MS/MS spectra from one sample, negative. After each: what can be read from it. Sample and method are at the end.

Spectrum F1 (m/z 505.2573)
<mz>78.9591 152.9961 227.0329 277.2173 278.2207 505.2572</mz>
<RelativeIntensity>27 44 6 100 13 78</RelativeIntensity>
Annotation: Lipid: LPG 18:3 (C24H43O9P, [M-H]-). Collision energy 27.5.
Peaks:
m/z 505.2572 precursor
m/z 277.2173 C18H29O2-
m/z 227.0329 C6H12O7P-
m/z 152.9961 C3H6O5P-
m/z 78.9591 O3P-

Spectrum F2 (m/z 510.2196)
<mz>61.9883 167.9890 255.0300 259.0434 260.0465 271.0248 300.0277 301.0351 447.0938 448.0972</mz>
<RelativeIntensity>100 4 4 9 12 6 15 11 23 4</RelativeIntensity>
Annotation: No confident match or formula. Collision energy 27.5.

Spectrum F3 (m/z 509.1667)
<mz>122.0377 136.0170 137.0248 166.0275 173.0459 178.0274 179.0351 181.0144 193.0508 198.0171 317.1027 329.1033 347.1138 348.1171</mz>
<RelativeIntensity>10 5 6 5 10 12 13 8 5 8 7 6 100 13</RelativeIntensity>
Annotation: C24H29O12-; most likely C24H30O12 as [M-H]-. No structure assigned. Collision energy 27.5.
Peaks:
m/z 347.1138 C18H19O7-
m/z 329.1033 C18H17O6-
m/z 317.1027 C17H17O6-
m/z 193.0508 C10H9O4-
m/z 181.0144 C8H5O5-
m/z 179.0351 C9H7O4-
m/z 178.0274 C9H6O4-•
m/z 173.0459 C7H9O5-
m/z 137.0248 C7H5O3-

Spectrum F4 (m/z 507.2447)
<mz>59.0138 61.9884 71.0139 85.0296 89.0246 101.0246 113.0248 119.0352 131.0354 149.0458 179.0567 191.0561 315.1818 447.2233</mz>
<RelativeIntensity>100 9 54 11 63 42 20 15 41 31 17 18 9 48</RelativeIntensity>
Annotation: C23H39O12-; most likely C21H36O10 as [M+CH3COO]-. No structure assigned. Collision energy 27.5.
Peaks:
m/z 447.2233 C21H35O10- loss of C2H4O2
m/z 315.1818 C16H27O6-
m/z 191.0561 C7H11O6-
m/z 179.0567 C6H11O6-
m/z 149.0458 C5H9O5-
m/z 131.0354 C5H7O4-
m/z 119.0352 C4H7O4-
m/z 113.0248 C5H5O3-
m/z 101.0246 C4H5O3-
m/z 89.0246 C3H5O3-
m/z 85.0296 C4H5O2-
m/z 71.0139 C3H3O2-
m/z 59.0138 C2H3O2-

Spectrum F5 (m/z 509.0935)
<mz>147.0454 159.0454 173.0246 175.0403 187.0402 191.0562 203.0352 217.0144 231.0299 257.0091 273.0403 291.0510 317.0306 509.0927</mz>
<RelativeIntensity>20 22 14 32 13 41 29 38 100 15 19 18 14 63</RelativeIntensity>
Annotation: C22H21O14-; most likely C22H22O14 as [M-H]-. No structure assigned. Collision energy 27.5.
Peaks:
m/z 509.0927 precursor
m/z 317.0306 C15H9O8-
m/z 291.0510 C14H11O7-
m/z 273.0403 C14H9O6-
m/z 231.0299 C12H7O5-
m/z 203.0352 C11H7O4-
m/z 191.0562 C7H11O6-
m/z 187.0402 C11H7O3-
m/z 175.0403 C10H7O3-
m/z 159.0454 C10H7O2-
m/z 147.0454 C9H7O2-

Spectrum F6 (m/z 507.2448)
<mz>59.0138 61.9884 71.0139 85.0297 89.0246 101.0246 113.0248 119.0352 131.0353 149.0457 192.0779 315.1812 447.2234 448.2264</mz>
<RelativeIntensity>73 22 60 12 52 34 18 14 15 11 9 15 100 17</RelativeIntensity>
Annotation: Composition C23H39O12-; not identified further. Collision energy 27.5.
Peaks:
m/z 447.2234 C21H35O10- loss of C2H4O2
m/z 315.1812 C16H27O6-
m/z 149.0457 C5H9O5-
m/z 131.0353 C5H7O4-
m/z 119.0352 C4H7O4-
m/z 113.0248 C5H5O3-
m/z 101.0246 C4H5O3-
m/z 89.0246 C3H5O3-
m/z 85.0297 C4H5O2-
m/z 71.0139 C3H3O2-
m/z 59.0138 C2H3O2-

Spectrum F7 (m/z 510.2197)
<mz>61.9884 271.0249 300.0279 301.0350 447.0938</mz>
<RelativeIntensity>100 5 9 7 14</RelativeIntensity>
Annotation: Unassigned. Collision energy 27.5.

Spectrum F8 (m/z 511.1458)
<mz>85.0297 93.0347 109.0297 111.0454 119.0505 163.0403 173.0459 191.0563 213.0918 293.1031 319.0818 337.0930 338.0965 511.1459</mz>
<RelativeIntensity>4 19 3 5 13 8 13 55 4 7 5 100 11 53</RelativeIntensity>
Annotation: C23H27O13-; most likely C23H28O13 as [M-H]-. No structure assigned. Collision energy 27.5.
Peaks:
m/z 511.1459 precursor
m/z 337.0930 C16H17O8-
m/z 319.0818 C16H15O7-
m/z 293.1031 C15H17O6-
m/z 191.0563 C7H11O6-
m/z 173.0459 C7H9O5-
m/z 163.0403 C9H7O3-
m/z 119.0505 C8H7O-
m/z 111.0454 C6H7O2-
m/z 93.0347 C6H5O-
m/z 85.0297 C4H5O2-

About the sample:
Species named by the depositors: Houttuynia cordata
Acquired on: Q Exactive
Title: Reference metabolome of Houttuynia cordata, several tissues, redundant spectra removed
